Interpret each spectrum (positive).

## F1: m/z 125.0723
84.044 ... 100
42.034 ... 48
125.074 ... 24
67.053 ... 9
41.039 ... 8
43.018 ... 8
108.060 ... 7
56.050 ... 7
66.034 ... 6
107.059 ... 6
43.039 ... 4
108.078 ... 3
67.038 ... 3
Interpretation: Composition C6H9N2O+; not identified further. Confidence 0.91. Retention 437 s.
Annotated peaks: 41.039 C3H5+ loss of C3H4N2O | 42.034 C2H4N+ loss of C4H5NO | 43.018 C2H3O+ loss of C4H6N2 | 56.050 C3H6N+ loss of C3H3NO | 66.034 C4H4N+ loss of C2H5NO | 67.053 C5H7+ loss of CH2N2O | 84.044 C4H6NO+ loss of C2H3N

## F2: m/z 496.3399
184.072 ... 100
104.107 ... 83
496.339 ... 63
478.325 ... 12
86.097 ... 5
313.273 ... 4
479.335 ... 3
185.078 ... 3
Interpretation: Fragments are those of a lysophosphatidylcholine. Mass fits LPC 16:0, C24H50NO7P, as [M+H]+. Retention 412 s.
Annotated peaks: 86.097 C5H12N+ | 104.107 C5H14NO+ | 184.072 C5H15NO4P+ | 478.325 C24H49NO6P+ loss of H2O | 496.339 precursor

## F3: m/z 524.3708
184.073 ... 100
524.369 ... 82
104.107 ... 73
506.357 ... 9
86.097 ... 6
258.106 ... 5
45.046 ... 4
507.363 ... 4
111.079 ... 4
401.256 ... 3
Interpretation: [M+H]+ of LPC 18:0, C26H54NO7P (rule-based lipid annotation). Retention 416 s.
Annotated peaks: 104.107 C5H14NO+ | 184.073 C5H15NO4P+ | 506.357 C26H53NO6P+ loss of H2O | 524.369 precursor

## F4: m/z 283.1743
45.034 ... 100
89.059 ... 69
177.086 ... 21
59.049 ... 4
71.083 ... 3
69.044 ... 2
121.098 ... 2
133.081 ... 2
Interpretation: [M+H]+ of C12H26O7: Hexaethylene glycol, OCCOCCOCCOCCOCCOCCO, or an isomer much like it. Confidence 0.95. Retention 425 s.
Annotated peaks: 45.034 C2H5O+ | 89.059 C4H9O2+ loss of C8H18O5
Structure candidates for C12H26O7 [M+H]+, most likely first: 0.48 Hexaethylene glycol, OCCOCCOCCOCCOCCOCCO | 0.52 something else

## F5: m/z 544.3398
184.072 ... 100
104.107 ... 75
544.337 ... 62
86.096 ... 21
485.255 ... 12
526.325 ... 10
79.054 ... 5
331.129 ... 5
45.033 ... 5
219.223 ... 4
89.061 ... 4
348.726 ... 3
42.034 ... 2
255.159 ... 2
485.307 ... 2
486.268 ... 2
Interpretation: Level 3: LPC 20:4 | C28H50NO7P | [M+H]+. The chain is known only by its carbons and double bonds. Retention 433 s.
Annotated peaks: 45.033 C2H5O+ | 79.054 C6H7+ | 86.096 C5H12N+ | 104.107 C5H14NO+ | 184.072 C9H12O4+• | 331.129 C15H24O6P+ | 544.337 precursor

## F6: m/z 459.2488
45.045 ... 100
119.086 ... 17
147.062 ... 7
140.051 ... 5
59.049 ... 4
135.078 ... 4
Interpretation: No confident match or formula. Retention 409 s.

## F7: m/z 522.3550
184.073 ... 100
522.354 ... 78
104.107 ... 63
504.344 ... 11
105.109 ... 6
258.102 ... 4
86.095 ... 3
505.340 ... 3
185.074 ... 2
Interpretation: Lipid: LPC 18:1 (C26H52NO7P, [M+H]+). Retention 423 s.
Annotated peaks: 104.107 C5H14NO+ | 184.073 C5H15NO4P+ | 504.344 C26H51NO6P+ loss of H2O | 522.354 precursor

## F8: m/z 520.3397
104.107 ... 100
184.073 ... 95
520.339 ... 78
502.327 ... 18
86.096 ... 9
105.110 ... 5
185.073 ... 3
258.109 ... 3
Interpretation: Fragments are those of a lysophosphatidylcholine. Mass fits LPC 18:2, C26H50NO7P, as [M+H]+. Retention 427 s.
Annotated peaks: 86.096 C5H12N+ | 104.107 C5H14NO+ | 184.073 C5H15NO4P+ | 502.327 C26H49NO6P+ loss of H2O | 520.339 precursor

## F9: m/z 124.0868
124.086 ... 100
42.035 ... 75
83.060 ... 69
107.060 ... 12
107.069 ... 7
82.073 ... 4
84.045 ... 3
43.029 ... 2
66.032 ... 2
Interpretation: Composition C6H10N3+; not identified further. Confidence 0.98. Retention 416 s.
Annotated peaks: 42.035 C2H4N+ loss of C4H6N2 | 83.060 C4H7N2+ loss of C2H3N | 107.060 C6H7N2+ loss of NH3 | 124.086 precursor

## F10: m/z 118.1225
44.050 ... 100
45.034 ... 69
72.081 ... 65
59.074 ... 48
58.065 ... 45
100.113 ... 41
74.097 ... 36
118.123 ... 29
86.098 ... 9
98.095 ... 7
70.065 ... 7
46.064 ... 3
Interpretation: [M+H]+, C6H15NO, CCN(CC)CCO, N,N-Diethylethanolamine [level 2]. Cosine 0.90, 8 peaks. Retention 406 s.
Annotated peaks: 44.050 C2H6N+ loss of C4H10O | 58.065 C3H8N+ loss of C3H8O | 70.065 C4H8N+ loss of C2H8O | 72.081 C4H10N+ loss of C2H6O | 74.097 C4H12N+ loss of C2H4O | 118.123 precursor

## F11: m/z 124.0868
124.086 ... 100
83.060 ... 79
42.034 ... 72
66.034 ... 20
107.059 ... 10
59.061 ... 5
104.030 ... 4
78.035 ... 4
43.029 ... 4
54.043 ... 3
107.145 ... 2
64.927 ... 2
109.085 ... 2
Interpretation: Composition C6H10N3+; not identified further. Confidence 1.00. Retention 415 s.
Annotated peaks: 42.034 C2H4N+ loss of C4H6N2 | 59.061 C2H7N2+ loss of C4H3N | 66.034 C4H4N+ loss of C2H6N2 | 83.060 C4H7N2+ loss of C2H3N | 107.059 C6H7N2+ loss of NH3 | 124.086 precursor

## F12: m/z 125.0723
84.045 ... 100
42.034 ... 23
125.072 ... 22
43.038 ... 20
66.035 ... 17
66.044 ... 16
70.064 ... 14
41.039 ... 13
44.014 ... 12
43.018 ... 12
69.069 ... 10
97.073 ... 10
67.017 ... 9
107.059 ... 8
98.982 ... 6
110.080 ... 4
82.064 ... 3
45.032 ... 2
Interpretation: Composition C6H9N2O+; not identified further. Confidence 0.92. Retention 408 s.
Annotated peaks: 41.039 C3H5+ loss of C3H4N2O | 42.034 C2H4N+ loss of C4H5NO | 43.018 C2H3O+ loss of C4H6N2 | 44.014 CH2NO+ loss of C5H7N | 66.035 C4H4N+ loss of C2H5NO | 67.017 C4H3O+ loss of C2H6N2 | 69.069 C5H9+ loss of CN2O | 70.064 C4H8N+ loss of C2HNO | 84.045 C4H6NO+ loss of C2H3N

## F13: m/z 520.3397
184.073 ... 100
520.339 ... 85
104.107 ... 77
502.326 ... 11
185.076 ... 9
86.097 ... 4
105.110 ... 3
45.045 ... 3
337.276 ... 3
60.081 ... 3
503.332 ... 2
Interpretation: Lipid: LPC 18:2 (C26H50NO7P, [M+H]+). Retention 429 s.
Annotated peaks: 86.097 C5H12N+ | 104.107 C5H14NO+ | 184.073 C5H15NO4P+ | 502.326 C26H49NO6P+ loss of H2O | 520.339 precursor

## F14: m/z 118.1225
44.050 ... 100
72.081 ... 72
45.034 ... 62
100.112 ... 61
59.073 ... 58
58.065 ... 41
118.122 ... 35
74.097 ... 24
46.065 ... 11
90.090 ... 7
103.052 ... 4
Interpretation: Putatively N,N-Diethylethanolamine (C6H15NO, [M+H]+): CCN(CC)CCO. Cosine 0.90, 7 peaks. Retention 408 s.
Annotated peaks: 44.050 C2H6N+ loss of C4H10O | 45.034 C2H5O+ loss of C4H11N | 46.065 C2H8N+ loss of C4H8O | 58.065 C3H8N+ loss of C3H8O | 72.081 C4H10N+ loss of C2H6O | 74.097 C4H12N+ loss of C2H4O | 100.112 C6H14N+ loss of H2O | 118.122 precursor

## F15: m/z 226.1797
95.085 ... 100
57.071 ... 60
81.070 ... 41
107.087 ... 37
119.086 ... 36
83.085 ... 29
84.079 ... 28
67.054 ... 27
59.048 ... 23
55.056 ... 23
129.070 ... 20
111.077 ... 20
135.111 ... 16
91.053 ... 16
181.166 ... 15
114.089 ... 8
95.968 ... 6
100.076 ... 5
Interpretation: Composition C13H24NO2+; not identified further. Confidence 0.95. Retention 406 s.
Annotated peaks: 59.048 C3H7O+ loss of C10H17NO | 67.054 C5H7+ loss of C8H17NO2 | 81.070 C6H9+ loss of C7H15NO2 | 83.085 C6H11+ loss of C7H13NO2 | 95.085 C7H11+ loss of C6H13NO2 | 100.076 C5H10NO+ loss of C8H14O | 119.086 C9H11+ loss of C4H13NO2

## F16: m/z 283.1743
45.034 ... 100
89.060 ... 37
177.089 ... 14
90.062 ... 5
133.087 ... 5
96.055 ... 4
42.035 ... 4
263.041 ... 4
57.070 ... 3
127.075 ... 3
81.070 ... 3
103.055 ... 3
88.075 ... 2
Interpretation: [M+H]+ of C12H26O7: Hexaethylene glycol, OCCOCCOCCOCCOCCOCCO, or an isomer much like it. Confidence 0.94. Retention 424 s.
Annotated peaks: 45.034 C2H5O+ | 89.060 C4H9O2+ loss of C8H18O5
Structure candidates for C12H26O7 [M+H]+, most likely first: 0.47 Hexaethylene glycol, OCCOCCOCCOCCOCCOCCO | 0.53 something else

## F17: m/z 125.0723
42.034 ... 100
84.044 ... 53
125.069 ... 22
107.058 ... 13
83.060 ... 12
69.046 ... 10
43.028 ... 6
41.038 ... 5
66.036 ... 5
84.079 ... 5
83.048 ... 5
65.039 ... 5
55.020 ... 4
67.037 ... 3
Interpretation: Composition C6H9N2O+; not identified further. Confidence 0.91. Retention 443 s.
Annotated peaks: 41.038 C3H5+ loss of C3H4N2O | 42.034 C2H4N+ loss of C4H5NO | 65.039 C5H5+ loss of CH4N2O | 83.060 C4H7N2+ loss of C2H2O | 84.044 C4H6NO+ loss of C2H3N

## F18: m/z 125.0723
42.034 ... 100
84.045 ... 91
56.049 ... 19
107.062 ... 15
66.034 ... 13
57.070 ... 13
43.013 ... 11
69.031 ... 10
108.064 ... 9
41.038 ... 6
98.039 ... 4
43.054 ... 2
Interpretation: Composition C6H9N2O+; not identified further. Confidence 0.91. Retention 410 s.
Annotated peaks: 41.038 C3H5+ loss of C3H4N2O | 42.034 C2H4N+ loss of C4H5NO | 56.049 C3H6N+ loss of C3H3NO | 57.070 C4H9+ loss of C2N2O | 66.034 C4H4N+ loss of C2H5NO

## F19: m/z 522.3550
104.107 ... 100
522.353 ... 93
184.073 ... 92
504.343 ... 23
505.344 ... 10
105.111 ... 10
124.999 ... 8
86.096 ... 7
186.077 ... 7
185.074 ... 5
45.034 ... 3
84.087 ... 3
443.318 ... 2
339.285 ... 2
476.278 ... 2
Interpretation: lysophosphatidylcholine; LPC 18:1; C26H52NO7P; [M+H]+. Retention 435 s.
Annotated peaks: 86.096 C5H12N+ | 104.107 C5H14NO+ | 124.999 C2H6O4P+ | 184.073 C5H15NO4P+ | 504.343 C26H51NO6P+ loss of H2O | 522.353 precursor

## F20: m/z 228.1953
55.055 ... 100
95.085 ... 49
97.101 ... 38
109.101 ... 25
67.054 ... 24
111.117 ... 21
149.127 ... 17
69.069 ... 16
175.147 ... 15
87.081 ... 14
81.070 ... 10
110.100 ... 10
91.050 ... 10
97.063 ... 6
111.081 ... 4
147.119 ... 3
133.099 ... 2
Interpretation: Composition C13H26NO2+; not identified further. Confidence 0.98. Retention 436 s.
Annotated peaks: 55.055 C4H7+ loss of C9H19NO2 | 67.054 C5H7+ loss of C8H19NO2 | 69.069 C5H9+ loss of C8H17NO2 | 81.070 C6H9+ loss of C7H17NO2 | 87.081 C5H11O+ loss of C8H15NO | 95.085 C7H11+ loss of C6H15NO2 | 97.101 C7H13+ loss of C6H13NO2 | 109.101 C8H13+ loss of C5H13NO2 | 111.117 C8H15+ loss of C5H11NO2 | 175.147 C13H19+ loss of 2 H2O + NH3

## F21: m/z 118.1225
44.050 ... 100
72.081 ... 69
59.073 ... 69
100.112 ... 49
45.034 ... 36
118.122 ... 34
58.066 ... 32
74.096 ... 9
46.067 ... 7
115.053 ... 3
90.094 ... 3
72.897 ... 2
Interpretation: [M+H]+ of N,N-Diethylethanolamine (C6H15NO); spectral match. C(C)N(CC)CCO. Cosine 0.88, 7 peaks. Retention 441 s.
Annotated peaks: 44.050 C2H6N+ loss of C4H10O | 58.066 C3H8N+ loss of C3H8O | 72.081 C4H10N+ loss of C2H6O | 74.096 C4H12N+ loss of C2H4O | 100.112 C6H14N+ loss of H2O | 118.122 precursor

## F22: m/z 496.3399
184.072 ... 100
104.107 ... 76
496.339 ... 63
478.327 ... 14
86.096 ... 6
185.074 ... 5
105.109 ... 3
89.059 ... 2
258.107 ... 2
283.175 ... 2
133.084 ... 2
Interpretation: [M+H]+ of LPC 16:0, C24H50NO7P (rule-based lipid annotation). Retention 414 s.
Annotated peaks: 86.096 C5H12N+ | 104.107 C5H14NO+ | 184.072 C5H15NO4P+ | 478.327 C24H49NO6P+ loss of H2O | 496.339 precursor

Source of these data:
Sample origin: Homo sapiens
Instrument: 6545 Q-TOF LC/MS
Study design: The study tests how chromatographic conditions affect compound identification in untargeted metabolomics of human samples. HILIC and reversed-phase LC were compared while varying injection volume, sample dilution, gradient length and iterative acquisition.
Dose: 2 uL injection
Data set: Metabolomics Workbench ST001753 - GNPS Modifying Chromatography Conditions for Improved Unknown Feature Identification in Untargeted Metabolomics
